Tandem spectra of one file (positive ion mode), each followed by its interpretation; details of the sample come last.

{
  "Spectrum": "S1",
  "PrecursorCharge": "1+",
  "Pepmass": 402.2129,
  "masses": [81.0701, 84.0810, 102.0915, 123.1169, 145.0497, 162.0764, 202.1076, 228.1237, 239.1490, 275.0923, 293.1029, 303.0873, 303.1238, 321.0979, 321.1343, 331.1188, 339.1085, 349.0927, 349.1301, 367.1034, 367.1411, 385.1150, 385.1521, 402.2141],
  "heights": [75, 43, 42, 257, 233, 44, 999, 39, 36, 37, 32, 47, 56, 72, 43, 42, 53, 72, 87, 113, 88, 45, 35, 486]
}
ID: Ion C19H32NO8+, likely [M+H]+ of C19H31NO8; structure open. Likely class: Carboxylic acids and derivatives. RT 3.1 min.
Peaks: 402.2141 precursor | 321.1343 C17H21O6+ loss of C2H11NO2 | 303.1238 C17H19O5+ loss of C2H13NO3 | 202.1076 C9H16NO4+ | 162.0764 C6H12NO4+ | 145.0497 C6H9O4+ | 123.1169 C9H15+ | 102.0915 C5H12NO+ | 84.0810 C5H10N+ | 81.0701 C6H9+
Structure candidates for C19H31NO8 [M+H]+, most likely first: CC1(C)CC(OC(=O)CCC(=O)O)CC(C)(C)N1CCOC(=O)CCC(=O)O (in silico) 0.22 | none of these 0.78

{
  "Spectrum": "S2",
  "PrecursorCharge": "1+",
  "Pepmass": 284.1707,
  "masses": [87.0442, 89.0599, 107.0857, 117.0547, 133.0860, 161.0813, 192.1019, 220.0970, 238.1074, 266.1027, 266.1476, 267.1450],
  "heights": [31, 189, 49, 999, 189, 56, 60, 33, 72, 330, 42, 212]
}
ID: Ion C11H26NO7+, likely [M+NH4]+ of C11H22O7; structure open. RT 3.1 min.
Peaks: 267.1450 C11H23O7+ loss of NH3 | 133.0860 C6H13O3+ loss of C5H13NO4 | 117.0547 C5H9O3+ loss of C6H17NO4 | 107.0857 C8H11+ loss of C3H15NO7 | 89.0599 C4H9O2+ loss of C7H17NO5

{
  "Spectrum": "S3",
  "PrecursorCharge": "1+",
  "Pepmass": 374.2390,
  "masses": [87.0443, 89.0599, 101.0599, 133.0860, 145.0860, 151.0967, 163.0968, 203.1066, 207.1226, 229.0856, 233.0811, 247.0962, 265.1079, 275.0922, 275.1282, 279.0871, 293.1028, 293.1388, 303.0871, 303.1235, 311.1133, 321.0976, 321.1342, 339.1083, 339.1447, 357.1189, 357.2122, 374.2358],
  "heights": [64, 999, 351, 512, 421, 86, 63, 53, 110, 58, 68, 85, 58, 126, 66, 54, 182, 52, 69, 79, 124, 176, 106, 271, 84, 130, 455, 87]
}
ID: Ion C15H36NO9+, likely [M+NH4]+ of C15H32O9; structure open. Likely class: Glycerolipids. RT 2.9 min.
Peaks: 374.2358 precursor | 357.2122 C15H33O9+ loss of NH3 | 203.1066 C13H15O2+ loss of C2H21NO7 | 163.0968 C7H15O4+ | 151.0967 C6H15O4+ | 145.0860 C7H13O3+ | 133.0860 C6H13O3+ | 101.0599 C5H9O2+ | 89.0599 C4H9O2+ | 87.0443 C4H7O2+

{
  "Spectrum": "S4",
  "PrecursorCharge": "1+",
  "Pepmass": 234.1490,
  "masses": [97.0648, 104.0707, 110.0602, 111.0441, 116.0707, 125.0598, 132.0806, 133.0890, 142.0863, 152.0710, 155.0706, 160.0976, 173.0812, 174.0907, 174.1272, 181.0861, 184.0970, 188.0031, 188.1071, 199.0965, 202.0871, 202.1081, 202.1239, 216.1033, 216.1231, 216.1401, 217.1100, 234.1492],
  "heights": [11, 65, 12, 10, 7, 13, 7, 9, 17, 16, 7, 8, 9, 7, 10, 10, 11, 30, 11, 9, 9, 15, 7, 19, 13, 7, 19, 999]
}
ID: Composition C14H20NO2+; not identified further. RT 2.9 min.
Peaks: 234.1492 precursor | 188.1071 C12H14NO+ loss of C2H6O | 174.1272 C12H16N+ loss of C2H4O2 | 174.0907 C11H12NO+ loss of C3H8O | 152.0710 C8H10NO2+ loss of C6H10 | 142.0863 C7H12NO2+ loss of C7H8 | 133.0890 C9H11N+• | 132.0806 C9H10N+ loss of C5H10O2 | 125.0598 C7H9O2+ loss of C7H11N | 116.0707 C5H10NO2+ loss of C9H10 | 111.0441 C6H7O2+ loss of C8H13N | 110.0602 C6H8NO+ loss of C8H12O | 104.0707 C4H10NO2+ loss of C10H10 | 97.0648 C6H9O+ loss of C8H11NO

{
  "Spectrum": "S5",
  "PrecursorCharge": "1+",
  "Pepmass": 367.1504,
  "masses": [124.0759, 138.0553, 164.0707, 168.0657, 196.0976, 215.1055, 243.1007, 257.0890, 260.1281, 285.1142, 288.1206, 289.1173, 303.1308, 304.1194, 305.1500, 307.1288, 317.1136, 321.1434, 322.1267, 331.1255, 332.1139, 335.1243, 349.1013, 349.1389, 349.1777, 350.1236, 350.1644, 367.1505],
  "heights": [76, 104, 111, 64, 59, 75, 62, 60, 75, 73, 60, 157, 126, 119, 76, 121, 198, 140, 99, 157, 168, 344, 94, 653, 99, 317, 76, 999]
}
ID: Composition C17H23N2O7+; not identified further. RT 3.1 min.
Peaks: 367.1505 precursor | 350.1236 C17H20NO7+ loss of NH3 | 349.1389 C17H21N2O6+ loss of H2O | 335.1243 C16H19N2O6+ loss of CH4O | 332.1139 C17H18NO6+ loss of H2O + NH3 | 317.1136 C16H17N2O5+ loss of CH6O2 | 307.1288 C15H19N2O5+ loss of C2H4O2 | 305.1500 C16H21N2O4+ loss of CH2O3 | 303.1308 C13H21NO7+• | 260.1281 C15H18NO3+ loss of C2H5NO4 | 196.0976 C10H14NO3+ loss of C7H9NO4 | 168.0657 C8H10NO3+ loss of C9H13NO4 | 164.0707 C9H10NO2+ | 138.0553 C7H8NO2+ | 124.0759 C7H10NO+

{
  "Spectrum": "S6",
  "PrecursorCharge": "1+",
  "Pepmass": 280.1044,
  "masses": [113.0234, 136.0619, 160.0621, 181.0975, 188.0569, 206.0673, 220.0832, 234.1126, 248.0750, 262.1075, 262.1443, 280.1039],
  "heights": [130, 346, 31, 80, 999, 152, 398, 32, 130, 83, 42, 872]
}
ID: Ion C11H14N5O4+, likely [M+H]+ of C11H13N5O4; structure open. RT 3.2 min.
Peaks: 280.1039 precursor | 220.0832 C9H10N5O2+ loss of C2H4O2 | 206.0673 C8H8N5O2+ loss of C3H6O2 | 188.0569 C8H6N5O+ loss of C3H8O3 | 181.0975 C9H13N2O2+ loss of C2HN3O2 | 136.0619 C5H6N5+ loss of C6H8O4 | 113.0234 C5H5O3+ loss of C6H9N5O
Structure candidates for C11H13N5O4 [M+H]+, most likely first: COC(=O)CC(Nc1ncnc2nc[nH]c12)C(=O)OC (in silico) 0.17 | none of these 0.83

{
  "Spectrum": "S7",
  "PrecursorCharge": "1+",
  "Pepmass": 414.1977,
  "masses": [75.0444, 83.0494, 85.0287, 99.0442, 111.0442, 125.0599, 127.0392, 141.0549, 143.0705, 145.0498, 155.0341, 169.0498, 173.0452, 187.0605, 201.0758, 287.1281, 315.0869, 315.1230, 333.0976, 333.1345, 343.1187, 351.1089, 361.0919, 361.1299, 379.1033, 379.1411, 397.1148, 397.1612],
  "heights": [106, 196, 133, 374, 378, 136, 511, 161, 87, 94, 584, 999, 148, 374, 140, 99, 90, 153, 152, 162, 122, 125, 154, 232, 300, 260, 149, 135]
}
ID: Ion C16H32NO11+, likely [M+NH4]+ of C16H28O11; structure open. RT 3.0 min.
Peaks: 201.0758 C9H13O5+ | 187.0605 C8H11O5+ | 173.0452 C7H9O5+ | 169.0498 C8H9O4+ | 155.0341 C7H7O4+ | 145.0498 C6H9O4+ | 143.0705 C7H11O3+ | 141.0549 C7H9O3+ | 127.0392 C6H7O3+ | 125.0599 C7H9O2+ | 111.0442 C6H7O2+ | 99.0442 C5H7O2+ | 85.0287 C4H5O2+ | 83.0494 C5H7O+ | 75.0444 C3H7O2+

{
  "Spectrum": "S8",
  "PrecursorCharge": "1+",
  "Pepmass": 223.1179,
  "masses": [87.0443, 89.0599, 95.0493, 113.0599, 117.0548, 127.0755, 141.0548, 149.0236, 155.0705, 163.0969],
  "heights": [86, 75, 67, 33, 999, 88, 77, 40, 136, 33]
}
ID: Ion C9H19O6+, likely [M+H]+ of C9H18O6; structure open. RT 2.8 min.
Peaks: 155.0705 C8H11O3+ loss of CH8O3 | 141.0548 C7H9O3+ loss of C2H10O3 | 127.0755 C7H11O2+ loss of C2H8O4 | 117.0548 C5H9O3+ loss of C4H10O3 | 95.0493 C6H7O+ loss of C3H12O5 | 89.0599 C4H9O2+ loss of C5H10O4 | 87.0443 C4H7O2+ loss of C5H12O4

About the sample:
Source given for the study: Ocean Environmental Samples
Acquired on: Q Exactive
Study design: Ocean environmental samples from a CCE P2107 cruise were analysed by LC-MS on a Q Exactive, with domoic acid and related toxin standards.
Method: Q Exactive
Setting: ocean, CCE P2107 cruise
Data set: 220420 CCEP2107JA EnvMetabOrbi
Tags: Ocean
